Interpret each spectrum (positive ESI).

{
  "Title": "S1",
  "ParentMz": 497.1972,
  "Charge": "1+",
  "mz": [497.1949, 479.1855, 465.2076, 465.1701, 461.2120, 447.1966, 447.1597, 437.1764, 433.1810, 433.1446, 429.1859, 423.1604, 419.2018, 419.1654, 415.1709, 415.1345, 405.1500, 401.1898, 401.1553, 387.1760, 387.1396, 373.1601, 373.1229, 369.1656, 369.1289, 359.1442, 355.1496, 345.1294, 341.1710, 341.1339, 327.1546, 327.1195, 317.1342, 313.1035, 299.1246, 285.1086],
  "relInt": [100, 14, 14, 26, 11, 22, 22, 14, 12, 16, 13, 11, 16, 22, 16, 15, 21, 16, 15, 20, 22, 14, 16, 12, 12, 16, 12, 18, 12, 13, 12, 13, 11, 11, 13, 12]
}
Best ion formula, uncertain: C24H33O11+. Retention 7.1 min.
Fragment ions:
497.1949 = C24H33O11+ (precursor)
479.1855 = C24H31O10+ (H2O lost)
465.1701 = C23H29O10+ (CH4O lost)
447.1597 = C23H27O9+ (CH6O2 lost)
437.1764 = C22H29O9+ (C2H4O2 lost)
433.1810 = C23H29O8+ (CH2O2 + H2O lost)
433.1446 = C22H25O9+ (C2H8O2 lost)
423.1604 = C21H27O9+ (C3H6O2 lost)
419.2018 = C23H31O7+ (CH2O4 lost)
419.1654 = C22H27O8+ (C2H6O3 lost)
415.1709 = C23H27O7+ (CH6O4 lost)
415.1345 = C22H23O8+ (C2H10O3 lost)
405.1500 = C21H25O8+ (C3H8O3 lost)
401.1898 = C23H29O6+ (CH4O5 lost)
401.1553 = C22H25O7+ (C2H8O4 lost)
387.1760 = C22H27O6+
387.1396 = C21H23O7+
373.1601 = C21H25O6+
369.1656 = C22H25O5+
369.1289 = C21H21O6+
359.1442 = C20H23O6+
355.1496 = C21H23O5+
345.1294 = C19H21O6+
341.1710 = C21H25O4+
327.1546 = C20H23O4+
317.1342 = C18H21O5+
299.1246 = C18H19O4+
285.1086 = C17H17O4+

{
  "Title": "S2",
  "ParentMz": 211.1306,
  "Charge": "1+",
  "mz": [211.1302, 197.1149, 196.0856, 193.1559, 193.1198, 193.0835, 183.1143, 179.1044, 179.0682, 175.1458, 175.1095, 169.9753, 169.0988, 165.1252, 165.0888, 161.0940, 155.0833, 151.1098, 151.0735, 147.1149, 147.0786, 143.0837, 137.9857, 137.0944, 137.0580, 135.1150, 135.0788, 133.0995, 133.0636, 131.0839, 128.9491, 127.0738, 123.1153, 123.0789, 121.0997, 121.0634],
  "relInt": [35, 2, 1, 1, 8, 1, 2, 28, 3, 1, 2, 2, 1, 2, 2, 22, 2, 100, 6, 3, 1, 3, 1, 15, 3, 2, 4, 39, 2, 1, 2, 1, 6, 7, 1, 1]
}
The ion is C12H19O3+. Retention 7.1 min.
Fragment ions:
211.1302 = C12H19O3+ (precursor)
193.1198 = C12H17O2+ (H2O lost)
179.1044 = C11H15O2+ (CH4O lost)
161.0940 = C11H13O+ (CH6O2 lost)
151.1098 = C10H15O+ (C2H4O2 lost)
151.0735 = C9H11O2+ (C3H8O lost)
137.0944 = C9H13O+ (C3H6O2 lost)
135.0788 = C9H11O+ (C3H8O2 lost)
133.0995 = C10H13+ (C2H6O3 lost)
123.1153 = C9H15+ (C3H4O3 lost)
123.0789 = C8H11O+ (C4H8O2 lost)

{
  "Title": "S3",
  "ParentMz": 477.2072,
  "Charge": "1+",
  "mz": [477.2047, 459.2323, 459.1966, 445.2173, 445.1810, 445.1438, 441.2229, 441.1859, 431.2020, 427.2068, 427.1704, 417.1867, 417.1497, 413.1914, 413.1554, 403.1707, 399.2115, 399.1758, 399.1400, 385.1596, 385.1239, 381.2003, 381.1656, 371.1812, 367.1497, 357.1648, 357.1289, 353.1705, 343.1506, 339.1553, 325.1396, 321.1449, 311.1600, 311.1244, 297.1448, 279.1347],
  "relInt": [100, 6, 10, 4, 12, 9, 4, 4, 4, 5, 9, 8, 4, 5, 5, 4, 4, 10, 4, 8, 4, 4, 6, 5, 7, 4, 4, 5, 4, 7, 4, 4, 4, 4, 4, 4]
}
Ion C25H33O9+, likely [M+H]+ of C25H32O9; structure open. Retention 7.1 min.
Fragment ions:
477.2047 = C25H33O9+ (precursor)
459.1966 = C25H31O8+ (H2O lost)
445.1810 = C24H29O8+ (CH4O lost)
441.1859 = C25H29O7+ (2 H2O lost)
431.2020 = C24H31O7+ (CH2O2 lost)
427.1704 = C24H27O7+ (CH6O2 lost)
417.1867 = C23H29O7+ (C2H4O2 lost)
417.1497 = C22H25O8+ (C3H8O lost)
413.1914 = C24H29O6+ (CH2O2 + H2O lost)
413.1554 = C23H25O7+ (C2H8O2 lost)
403.1707 = C22H27O7+ (C3H6O2 lost)
399.2115 = C24H31O5+ (CH2O4 lost)
399.1758 = C23H27O6+ (C2H6O3 lost)
399.1400 = C22H23O7+ (C3H10O2 lost)
385.1596 = C22H25O6+ (C3H8O3 lost)
381.2003 = C24H29O4+ (CH4O5 lost)
381.1656 = C23H25O5+ (C2H8O4 lost)
371.1812 = C22H27O5+
367.1497 = C22H23O5+
357.1648 = C21H25O5+
357.1289 = C20H21O6+
353.1705 = C22H25O4+
343.1506 = C20H23O5+
339.1553 = C21H23O4+
325.1396 = C20H21O4+
311.1600 = C20H23O3+
311.1244 = C19H19O4+
297.1448 = C19H21O3+
279.1347 = C19H19O2+

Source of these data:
Acquired on: Orbitrap Fusion
Study design: Interlaboratory comparison of LC-MS profiling of marine dissolved organic matter and algal extracts. Samples include algal extract alone, a marine DOM matrix, and mixtures of algal extract with the matrix at different proportions.
Preparation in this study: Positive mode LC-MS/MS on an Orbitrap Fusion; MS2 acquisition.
Method: positive mode, MS2, Orbitrap Fusion
Project: DOM Interlab-LCMS 2021 - lab20
MassIVE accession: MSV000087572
